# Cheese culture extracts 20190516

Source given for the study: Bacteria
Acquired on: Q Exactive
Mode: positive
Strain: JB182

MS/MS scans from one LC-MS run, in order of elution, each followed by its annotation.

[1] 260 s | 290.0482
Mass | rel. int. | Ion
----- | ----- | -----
132.0448 | 1 | 
160.0394 | 5 | C9H6NO2+
199.0207 | 1 | 
210.0550 | 4 | C13H8NO2+ loss of CH4O2S
211.0626 | 2 | 
216.0115 | 12 | C11H6NO2S+ loss of C3H6O2
227.0165 | 6 | C13H7O2S+ loss of CH5NO2
244.0430 | 100 | C13H10NO2S+ loss of CH2O2
290.0484 | 86 | C14H12NO4S+ precursor
-> C14H12NO4S+; most likely C14H11NO4S as [M+H]+. No structure assigned.

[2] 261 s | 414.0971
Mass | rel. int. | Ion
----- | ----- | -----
70.0654 | 5 | 
120.0445 | 14 | C7H6NO+
121.0286 | 7 | C7H5O2+
320.0559 | 5 | C18H10NO5+ loss of C6H6O
322.0866 | 14 | C22H12NO2+ loss of C2H4O4
323.0946 | 17 | C22H13NO2+•
350.0815 | 33 | C23H12NO3+ loss of CH2O2 + H2O
368.0920 | 58 | C23H14NO4+ loss of CH2O2
396.0870 | 100 | C24H14NO5+ loss of H2O
414.0970 | 18 | C24H16NO6+ precursor
-> Composition C24H16NO6+; not identified further.

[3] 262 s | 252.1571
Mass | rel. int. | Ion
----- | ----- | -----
83.0857 | 13 | C6H11+
98.0965 | 5 | C6H12N+
100.1122 | 12 | C6H14N+
107.0856 | 7 | C8H11+
124.1122 | 23 | C8H14N+
152.1071 | 12 | C9H14NO+
170.1178 | 92 | C9H16NO2+ loss of C3H7NaO
206.0702 | 6 | 
224.0811 | 6 | 
252.1574 | 100 | C12H23NNaO3+ precursor
-> C12H23NNaO3+; most likely C12H23NO3 as [M+Na]+. No structure assigned. Likely class: Carboxylic acids and derivatives. This ion alone may not settle the call.

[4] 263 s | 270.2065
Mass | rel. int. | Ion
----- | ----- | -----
83.0857 | 9 | C6H11+
98.0965 | 3 | 
100.1121 | 13 | C6H14N+
107.0856 | 4 | C8H11+
124.1122 | 14 | C8H14N+
142.1227 | 4 | C8H16NO+
152.1071 | 14 | C9H14NO+
170.1177 | 100 | C9H16NO2+
252.1961 | 29 | C15H26NO2+ loss of H2O
270.2068 | 7 | C15H28NO3+ precursor
-> C15H28NO3+; most likely C15H27NO3 as [M+H]+. No structure assigned.

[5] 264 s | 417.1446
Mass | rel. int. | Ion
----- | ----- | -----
91.0543 | 82 | C7H7+
120.0806 | 27 | C8H10N+
211.0756 | 55 | C14H11O2+
251.0578 | 29 | C15H9NO3+•
254.0820 | 52 | C15H12NO3+
268.0846 | 26 | C15H12N2O3+•
280.0850 | 54 | C16H12N2O3+•
371.1396 | 100 | C23H19N2O3+ loss of CH2O2
373.1551 | 67 | C23H21N2O3+ loss of CO2
417.1459 | 32 | C24H21N2O5+ precursor
-> C24H21N2O5+; most likely C24H20N2O5 as [M+H]+. No structure assigned.

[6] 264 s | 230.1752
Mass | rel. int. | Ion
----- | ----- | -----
71.0859 | 18 | C5H11+
86.0966 | 100 | C5H12N+
99.0805 | 13 | C6H11O+
132.1020 | 57 | C6H14NO2+ loss of C6H10O
184.1697 | 3 | 
212.0708 | 20 | 
-> C12H24NO3+; most likely C12H23NO3 as [M+H]+. No structure assigned. Likely class: Carboxylic acids and derivatives.

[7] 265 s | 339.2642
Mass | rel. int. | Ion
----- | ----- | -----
95.0857 | 4 | C7H11+
97.0651 | 7 | C6H9O+
99.0917 | 16 | C5H11N2+
147.1169 | 5 | C11H15+
189.1276 | 4 | 
277.2165 | 13 | C18H29O2+ loss of CH6N2O
295.2272 | 4 | C18H31O3+ loss of CH4N2
321.0699 | 6 | 
321.2540 | 11 | C19H33N2O2+ loss of H2O
339.2646 | 100 | C19H35N2O3+ precursor
-> Tentative composition C19H35N2O3+.

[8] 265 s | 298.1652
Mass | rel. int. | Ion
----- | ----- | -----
67.0546 | 28 | C5H7+
81.0701 | 22 | C6H9+
84.0446 | 43 | C4H6NO+
102.0551 | 29 | C4H8NO2+
130.0500 | 100 | C5H8NO3+
133.1013 | 16 | C10H13+
148.0606 | 69 | C5H10NO4+
151.1119 | 29 | C10H15O+
252.1596 | 11 | C14H22NO3+ loss of CH2O2
298.1652 | 9 | C15H24NO5+ precursor
-> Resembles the [M+H-H2O]+ spectrum of 3-hydroxylauroyl glutamic acid (CCCCCCCCCC(O)CC(=O)NC(CCC(=O)O)C(=O)O, m/z 328.2118); the precursor differs by -C2H6. That gives C15H24NO5+. The scaffold is a hypothesis.

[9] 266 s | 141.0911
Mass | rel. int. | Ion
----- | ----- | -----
67.0547 | 23 | C5H7+ loss of C3H6O2
71.0495 | 11 | C4H7O+ loss of C4H6O
71.0859 | 12 | 
81.0338 | 14 | C5H5O+ loss of C3H8O
81.0702 | 11 | C6H9+ loss of C2H4O2
93.0700 | 6 | C7H9+ loss of CH4O2
95.0857 | 100 | C7H11+ loss of CH2O2
99.0806 | 8 | C6H11O+ loss of C2H2O
123.0806 | 16 | C8H11O+ loss of H2O
141.0912 | 8 | C8H13O2+ precursor
-> Level 3: related to FA 9:2, with -CH2 (-14.0157 Da). That gives C8H12O2 ([M+H]+). Most simply one CH2 fewer (demethylated form or lower homolog), position undetermined. Treat the relationship as a lead only.

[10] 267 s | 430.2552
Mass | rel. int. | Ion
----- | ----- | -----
84.0446 | 34 | C4H6NO+
101.0711 | 6 | C4H9N2O+
102.0551 | 36 | C4H8NO2+
130.0501 | 70 | C5H8NO3+
147.0766 | 100 | C5H11N2O3+
172.1701 | 3 | 
241.0827 | 2 | 
256.1907 | 3 | 
284.1862 | 5 | C15H26NO4+
292.0607 | 4 | 
-> C20H36N3O7+; most likely C20H35N3O7 as [M+H]+. No structure assigned. Likely class: Carboxylic acids and derivatives.
Structure candidates for C20H35N3O7 [M+H]+, most likely first: CCCCCCCCCC(=O)NC(CCC(N)=O)C(=O)NC(CCC(=O)O)C(=O)O (in silico), p=0.08; CCCCCCCCCC(=O)NC(CCC(=O)O)C(=O)NC(CCC(N)=O)C(=O)O (in silico), p=0.07; other, p=0.85

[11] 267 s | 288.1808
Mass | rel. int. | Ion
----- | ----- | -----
57.0704 | 14 | C4H9+
71.0859 | 15 | C5H11+
81.0701 | 6 | C6H9+
84.0446 | 43 | C4H6NO+
102.0551 | 32 | C4H8NO2+
121.0287 | 5 | C7H5O2+
123.1173 | 3 | 
130.0500 | 100 | C5H8NO3+
141.1276 | 10 | C9H17O+
148.0606 | 89 | C5H10NO4+
-> C14H26NO5+; most likely C14H25NO5 as [M+H]+. No structure assigned. Likely class: Carboxylic acids and derivatives.
Structure candidates for C14H25NO5 [M+H]+, most likely first: CC(C)CCCCCC(=O)NC(CCC(=O)O)C(=O)O (in silico), p=0.12; Glu-C9:0, CCCCCCCCC(=O)NC(CCC(=O)O)C(=O)O (in silico), p=0.03; other, p=0.85

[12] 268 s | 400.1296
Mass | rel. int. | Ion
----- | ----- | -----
88.0393 | 13 | C3H6NO2+
120.0447 | 10 | C7H6NO+
130.0500 | 11 | C5H8NO3+
253.0976 | 12 | C15H13N2O2+
263.0833 | 7 | 
354.1252 | 8 | C22H16N3O2+ loss of CH2O2
364.1085 | 26 | C23H14N3O2+ loss of 2 H2O
379.1084 | 6 | 
382.1193 | 100 | C23H16N3O3+ loss of H2O
400.1292 | 49 | C23H18N3O4+ precursor
-> C23H18N3O4+; most likely C23H17N3O4 as [M+H]+. No structure assigned.

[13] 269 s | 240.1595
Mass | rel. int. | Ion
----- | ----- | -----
55.0548 | 5 | C4H7+
67.0547 | 7 | C5H7+
72.0812 | 100 | C4H10N+
81.0702 | 7 | C6H9+
95.0857 | 45 | C7H11+
116.0708 | 5 | C5H10NO2+
118.0864 | 71 | C5H12NO2+
123.0807 | 4 | C8H11O+
194.1543 | 55 | C12H20NO+ loss of CH2O2
240.1598 | 14 | C13H22NO3+ precursor
-> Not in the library, but it fragments like FA 8:2 amide of leucine offset by -14.0157 = -CH2. Likely C13H21NO3, observed as [M+H]+. Likely change: one CH2 fewer (demethylated form or lower homolog).

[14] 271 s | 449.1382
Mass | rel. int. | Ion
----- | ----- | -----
70.0656 | 14 | C4H8N+
86.0966 | 14 | C5H12N+
88.0395 | 44 | C3H6NO2+
130.0500 | 57 | C5H8NO3+
162.0222 | 52 | C5H8NO3S+
175.0632 | 21 | C10H9NO2+•
206.0273 | 20 | C10H8NO2S+
274.0901 | 100 | C15H16NO2S+
288.1241 | 48 | C16H18NO4+
320.0960 | 77 | C16H18NO4S+
-> Formula only (level 4): C21H24N2O7S, [M+H]+.

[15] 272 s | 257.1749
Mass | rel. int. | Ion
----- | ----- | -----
71.0859 | 71 | C5H11+
79.0546 | 9 | C6H7+
81.0701 | 12 | C6H9+
95.0857 | 22 | C7H11+
99.0806 | 100 | C6H11O+
107.0493 | 24 | C7H7O+
123.0806 | 22 | C8H11O+
197.1539 | 85 | C12H21O2+ loss of C2H4O2
221.1541 | 20 | C14H21O2+ loss of 2 H2O
239.1646 | 28 | C14H23O3+ loss of H2O
-> Composition C14H25O4+; not identified further.

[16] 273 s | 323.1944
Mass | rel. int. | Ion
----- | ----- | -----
123.0531 | 3 | C4H8N2NaO+
124.0372 | 2 | C4H7NNaO2+
130.0504 | 1 | 
151.0481 | 17 | C5H8N2NaO2+
152.0321 | 15 | C5H7NNaO3+
169.0587 | 19 | C5H10N2NaO3+
278.1733 | 1 | C14H25NNaO3+ loss of CH3NO
305.1837 | 1 | C15H26N2NaO3+ loss of H2O
306.1682 | 9 | C15H25NNaO4+ loss of NH3
323.1948 | 100 | C15H28N2NaO4+ precursor
-> C15H28N2NaO4+; most likely C15H28N2O4 as [M+Na]+. No structure assigned. Likely class: Carboxylic acids and derivatives.
Structure candidates for C15H28N2O4 [M+Na]+, most likely first: Gln-C10:0, CCCCCCCCCC(=O)NC(CCC(N)=O)C(=O)O, p=0.30; other, p=0.70

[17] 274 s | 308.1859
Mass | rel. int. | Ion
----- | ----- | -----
57.0705 | 16 | C4H9+ (*CCCC)
91.0542 | 2 | C7H7+ benzyl/tropylium
119.0494 | 6 | C8H7O+
123.0442 | 8 | C7H7O2+
127.1119 | 6 | C8H15O+ (*C(=O)CCCCCCC)
136.0759 | 100 | C8H10NO+ tyrosine immonium
147.0443 | 6 | C9H7O2+
165.0549 | 56 | C9H9O3+ (*C(Cc1ccc(O)cc1)C(=O)O)
182.0815 | 78 | C9H12NO3+ (*NC(Cc1ccc(O)cc1)C(=O)O)
262.1807 | 2 | C16H24NO2+ loss of CH2O2
-> [M+H]+ of Tyr-C8:0 (C17H25NO4); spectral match. CCCCCCCC(=O)NC(Cc1ccc(O)cc1)C(=O)O. Belongs to Carboxylic acids and derivatives.

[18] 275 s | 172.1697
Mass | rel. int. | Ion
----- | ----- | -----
57.0705 | 4 | C4H9+
69.0704 | 3 | C5H9+
74.0604 | 6 | C3H8NO+ loss of C7H14
84.0446 | 2 | 
88.0759 | 24 | C4H10NO+ loss of C6H12
102.0916 | 12 | C5H12NO+ loss of C5H10
116.1072 | 2 | C6H14NO+ loss of C4H8
131.0538 | 4 | 
136.1205 | 2 | 
172.1699 | 100 | C10H22NO+ precursor
-> C10H22NO+; most likely C10H21NO as [M+H]+. No structure assigned. Likely class: Fatty Acyls.
Structure candidates for C10H21NO [M+H]+, most likely first: Decanamide, CCCCCCCCCC(N)=O, p=0.56; other, p=0.44

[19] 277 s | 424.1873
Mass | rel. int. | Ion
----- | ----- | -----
88.0394 | 18 | C3H6NO2+
130.0655 | 29 | C9H8N+
150.0553 | 34 | C8H8NO2+
265.0977 | 100 | C16H13N2O2+
268.0972 | 36 | C16H14NO3+
279.1347 | 21 | C14H19N2O4+
287.1392 | 24 | C16H19N2O3+
307.1293 | 52 | C15H19N2O5+
378.1821 | 47 | C22H24N3O3+ loss of CH2O2
424.1879 | 55 | C23H26N3O5+ precursor
-> C23H26N3O5+; most likely C23H25N3O5 as [M+H]+. No structure assigned. Likely class: Carboxylic acids and derivatives.

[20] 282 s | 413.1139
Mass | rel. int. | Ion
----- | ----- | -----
84.0448 | 17 | C4H6NO+
120.0446 | 90 | C7H6NO+
121.0286 | 100 | C7H5O2+
129.0662 | 17 | 
130.0501 | 22 | 
275.0822 | 45 | C17H11N2O2+
276.0662 | 16 | C17H10NO3+
350.0806 | 22 | C23H12NO3+ loss of CH5NO2
395.1033 | 99 | C24H15N2O4+ loss of H2O
413.1129 | 41 | C24H17N2O5+ precursor
-> Tentative composition C24H17N2O5+.
Structure candidates for C24H16N2O5 [M+H]+, most likely first: O=C(c1ccc(O)cc1)c1ncc(-c2ccc(O)cc2)nc1C(=O)c1ccc(O)cc1, p=0.11; O=C(c1cc(-c2ccccc2O)nc(C(=O)c2ccccc2O)n1)c1ccccc1O, p=0.08; O=C(O)c1ccc(C=Cc2nc3ccccc3c(=O)n2-c2ccc(C(=O)O)cc2)cc1, p=0.04; other, p=0.77

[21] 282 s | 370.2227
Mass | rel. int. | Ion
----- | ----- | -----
71.0860 | 66 | C5H11+
84.0447 | 58 | C4H6NO+
99.0806 | 100 | C6H11O+
102.0552 | 63 | C4H8NO2+
130.0500 | 75 | C5H8NO3+
148.0606 | 96 | C5H10NO4+
205.1591 | 44 | C14H21O+
223.1696 | 73 | C14H23O2+
288.1190 | 34 | 
309.1241 | 33 | 
-> Composition C19H32NO6+; not identified further. Likely class: Carboxylic acids and derivatives.

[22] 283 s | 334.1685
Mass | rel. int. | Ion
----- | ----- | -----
55.0184 | 22 | C3H3O+
69.0703 | 38 | C5H9+
76.0219 | 63 | C2H6NS+
83.0858 | 18 | C6H11+
118.0323 | 100 | C4H8NOS+
130.0500 | 15 | C5H8NO3+
135.1171 | 14 | C10H15+
146.0273 | 74 | C5H8NO2S+
153.1276 | 73 | C10H17O+
228.1422 | 50 | C12H22NOS+
-> C15H28NO5S+; most likely C15H27NO5S as [M+H]+. No structure assigned. Likely class: Carboxylic acids and derivatives.
Structure candidates for C15H27NO5S [M+H]+, most likely first: CCCCCCCC(CC(=O)O)SCC(NC(C)=O)C(=O)O (in silico), p=0.11; CCCCCCCC(O)CC(=O)SCC(NC(C)=O)C(=O)O (in silico), p=0.04; other, p=0.85

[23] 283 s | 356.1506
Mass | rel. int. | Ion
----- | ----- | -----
69.0703 | 6 | C5H9+
84.0446 | 43 | C4H6NO+
95.0856 | 5 | C7H11+
102.0551 | 35 | C4H8NO2+
121.1013 | 7 | C9H13+
130.0500 | 89 | C5H8NO3+
148.0606 | 100 | C5H10NO4+
152.0320 | 10 | C5H7NNaO3+
314.1400 | 6 | C13H25NNaO4S+ loss of C2H2O
356.1506 | 98 | C15H27NNaO5S+ precursor
-> C15H27NNaO5S+; most likely C15H27NO5S as [M+Na]+. No structure assigned. Likely class: Carboxylic acids and derivatives. This ion alone may not settle the call.

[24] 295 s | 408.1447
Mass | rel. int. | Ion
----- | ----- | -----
121.0285 | 38 | C7H5O2+
226.0502 | 33 | C13H8NO3+
230.0452 | 23 | C12H8NO4+
240.0663 | 7 | C14H10NO3+
240.1021 | 21 | C15H14NO2+
268.0971 | 100 | C16H14NO3+
279.0442 | 6 | 
286.1077 | 34 | C16H16NO4+
314.1025 | 35 | C17H16NO5+ loss of C6H6O
362.1394 | 9 | C22H20NO4+ loss of CH2O2
-> C23H22NO6+; most likely C23H21NO6 as [M+H]+. No structure assigned.

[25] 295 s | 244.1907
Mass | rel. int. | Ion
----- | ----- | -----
55.0548 | 3 | 
57.0704 | 25 | C4H9+
67.0545 | 1 | 
72.0811 | 100 | C4H10N+
109.1011 | 3 | 
118.0863 | 72 | C5H12NO2+
127.1118 | 9 | C8H15O+
198.1855 | 4 | 
-> C13H26NO3+; most likely C13H25NO3 as [M+H]+. No structure assigned. Likely class: Carboxylic acids and derivatives.
Structure candidates for C13H25NO3 [M+H]+, most likely first: 2-(octanoylamino)pentanoic acid, CCCCCCCC(=O)NC(CCC)C(=O)O, p=0.43; Val-C8:0, CCCCCCCC(=O)NC(C(=O)O)C(C)C, p=0.11; other, p=0.46

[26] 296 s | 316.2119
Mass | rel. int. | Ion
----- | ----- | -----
57.0704 | 4 | C4H9+ (*CCCC)
71.0859 | 6 | C5H11+ (*CCCCC)
81.0701 | 3 | C6H9+
85.1013 | 3 | C6H13+ (*CCCCCC)
95.0856 | 3 | C7H11+
98.0601 | 33 | C5H8NO+
116.0707 | 33 | C5H10NO2+
144.0657 | 100 | C6H10NO3+
155.1432 | 3 | C10H19O+ (*C(=O)CCCCCCCCC)
162.0763 | 53 | C6H12NO4+ (*NC(CCCC(=O)O)C(=O)O)
-> Putatively aminoadipic-acid-C10:0 (C16H29NO5, [M+H]+): CCCCCCCCCC(=O)NC(CCCC(=O)O)C(=O)O

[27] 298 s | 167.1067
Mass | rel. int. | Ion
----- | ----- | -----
79.0545 | 46 | C6H7+ loss of C4H8O2
81.0701 | 34 | C6H9+ loss of C4H6O2
84.9598 | 78 | 
93.0700 | 65 | C7H9+ loss of C3H6O2
102.9703 | 20 | 
107.0856 | 36 | C8H11+ loss of C2H4O2
121.1012 | 100 | C9H13+ loss of CH2O2
125.0598 | 26 | C7H9O2+ loss of C3H6
149.0963 | 90 | C10H13O+ loss of H2O
167.1067 | 54 | C10H15O2+ precursor
-> Composition C10H15O2+; not identified further.

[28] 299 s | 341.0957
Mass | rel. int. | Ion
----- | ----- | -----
249.0785 | 9 | C16H11NO2+•
264.1023 | 24 | C17H14NO2+ loss of CH3NOS
266.0635 | 7 | C16H12NOS+ loss of C2H5NO2
279.0890 | 7 | C17H13NO3+•
297.0459 | 30 | C16H11NO3S+•
307.1082 | 15 | C18H15N2O3+ loss of H2S
312.0692 | 25 | C17H14NO3S+ loss of CH3N
324.0690 | 24 | C18H14NO3S+ loss of NH3
326.0722 | 10 | C17H14N2O3S+•
341.0959 | 100 | C18H17N2O3S+ precursor
-> C18H17N2O3S+; most likely C18H16N2O3S as [M+H]+. No structure assigned.

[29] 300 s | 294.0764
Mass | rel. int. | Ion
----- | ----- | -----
84.0810 | 2 | 
176.0343 | 2 | 
177.0377 | 2 | 
248.0709 | 7 | C16H10NO2+ loss of CH2O2
248.0922 | 1 | 
271.1221 | 15 | 
276.0659 | 100 | C17H10NO3+ loss of H2O
289.1325 | 12 | 
294.0746 | 16 | C17H12NO4+ precursor
-> C17H12NO4+; most likely C17H11NO4 as [M+H]+. No structure assigned.

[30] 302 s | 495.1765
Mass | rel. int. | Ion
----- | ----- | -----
86.0966 | 69 | C5H12N+
107.0493 | 100 | C7H7O+
132.1020 | 14 | C6H14NO2+
226.0500 | 12 | C13H8NO3+
230.0452 | 56 | C12H8NO4+
297.1238 | 41 | C17H17N2O3+
336.0873 | 34 | C19H14NO5+
343.1291 | 18 | C18H19N2O5+
431.1598 | 11 | C25H23N2O5+ loss of CH2O2 + H2O
477.1667 | 22 | C26H25N2O7+ loss of H2O
-> Tentative composition C26H27N2O8+.

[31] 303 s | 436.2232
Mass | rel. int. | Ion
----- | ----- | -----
86.0966 | 31 | C5H12N+
105.0700 | 16 | C8H9+
132.0810 | 14 | C9H10N+
186.0785 | 9 | 
188.1435 | 100 | C13H18N+
236.1072 | 9 | C16H14NO+
277.1338 | 17 | C18H17N2O+
305.1284 | 13 | C19H17N2O2+
323.1393 | 56 | C19H19N2O3+
436.2225 | 19 | C25H30N3O4+ precursor
-> Level 4: C25H29N3O4 | [M+H]+.

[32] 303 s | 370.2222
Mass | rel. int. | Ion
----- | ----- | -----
81.0704 | 22 | C6H9+
84.0445 | 52 | C4H6NO+
102.0551 | 44 | C4H8NO2+
105.0699 | 85 | C8H9+
106.0732 | 48 | 
113.0598 | 41 | C6H9O2+
121.1020 | 22 | C9H13+
130.0500 | 80 | C5H8NO3+
148.0605 | 100 | C5H10NO4+
205.1599 | 24 | C14H21O+
-> C19H32NO6+; most likely C19H31NO6 as [M+H]+. No structure assigned. Likely class: Carboxylic acids and derivatives.

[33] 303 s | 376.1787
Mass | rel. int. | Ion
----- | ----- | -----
70.0654 | 18 | C4H8N+
93.0700 | 9 | C7H9+
107.0857 | 9 | C8H11+
109.1014 | 10 | C8H13+
122.0272 | 100 | C3H8NO2S+
146.0273 | 11 | C5H8NO2S+
149.1324 | 19 | C11H17+
164.0378 | 66 | C5H10NO3S+
177.1273 | 21 | C12H17O+
316.1592 | 18 | 
-> C17H30NO6S+; most likely C17H29NO6S as [M+H]+. No structure assigned. Likely class: Carboxylic acids and derivatives.
Structure candidates for C17H29NO6S [M+H]+, most likely first: CC(=O)NC(CSC1CC(=O)OC1CCCCCCC(C)O)C(=O)O (in silico), p=0.12; other, p=0.88

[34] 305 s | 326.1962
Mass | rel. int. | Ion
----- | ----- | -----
67.0546 | 11 | C5H7+
81.0701 | 15 | C6H9+
84.0446 | 42 | C4H6NO+
95.0856 | 22 | C7H11+
102.0551 | 31 | C4H8NO2+
130.0500 | 100 | C5H8NO3+
148.0606 | 74 | C5H10NO4+
161.1328 | 10 | C12H17+
179.1429 | 7 | C12H19O+
326.1973 | 10 | C17H28NO5+ precursor
-> Level 3: related to the [M+H-H2O]+ ion of 3-hydroxylauroyl glutamic acid, CCCCCCCCCC(O)CC(=O)NC(CCC(=O)O)C(=O)O, with -H2 (-2.0157 Da). Ion formula C17H28NO5+.

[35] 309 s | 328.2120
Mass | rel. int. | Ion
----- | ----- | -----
81.0701 | 9 | C6H9+
83.0857 | 8 | C6H11+
84.0446 | 45 | C4H6NO+
95.0856 | 6 | C7H11+
102.0551 | 37 | C4H8NO2+
121.1013 | 8 | C9H13+
130.0500 | 100 | C5H8NO3+
148.0606 | 99 | C5H10NO4+
163.1483 | 7 | C12H19+
181.1587 | 5 | C12H21O+
-> Composition C17H30NO5+; not identified further. Likely class: Carboxylic acids and derivatives.

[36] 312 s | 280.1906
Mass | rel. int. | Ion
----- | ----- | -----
67.0546 | 15 | C5H7+
84.0445 | 100 | C4H6NO+
95.0856 | 23 | C7H11+
102.0550 | 57 | C4H8NO2+
150.0914 | 18 | C9H12NO+
161.1324 | 28 | C12H17+
179.1431 | 46 | C12H19O+
234.1855 | 94 | C15H24NO+ loss of CH2O2
262.1814 | 24 | C16H24NO2+ loss of H2O
280.1909 | 41 | C16H26NO3+ precursor
-> Composition C16H26NO3+; not identified further.

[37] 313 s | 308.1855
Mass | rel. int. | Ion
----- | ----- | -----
81.0701 | 9 | C6H9+
84.0446 | 40 | C4H6NO+
95.0855 | 15 | C7H11+
102.0550 | 23 | C4H8NO2+
130.0500 | 100 | C5H8NO3+
161.1326 | 23 | C12H17+
179.1432 | 60 | C12H19O+
280.1909 | 11 | C16H26NO3+ loss of CO
290.0931 | 9 | 
308.1871 | 10 | C17H26NO4+ precursor
-> Composition C17H26NO4+; not identified further. Likely class: Carboxylic acids and derivatives.

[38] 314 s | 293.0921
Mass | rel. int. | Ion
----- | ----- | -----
117.0573 | 18 | C8H7N+•
132.0444 | 9 | C8H6NO+
157.0525 | 3 | 
176.0343 | 100 | C9H6NO3+
219.0919 | 9 | C15H11N2+ loss of C2H2O3
233.0711 | 7 | C15H9N2O+ loss of C2H4O2
247.0868 | 39 | C16H11N2O+ loss of CH2O2
265.0973 | 14 | C16H13N2O2+ loss of CO
275.0816 | 11 | C17H11N2O2+ loss of H2O
293.0923 | 66 | C17H13N2O3+ precursor
-> C17H13N2O3+; most likely C17H12N2O3 as [M+H]+. No structure assigned. Likely class: Indoles and derivatives.
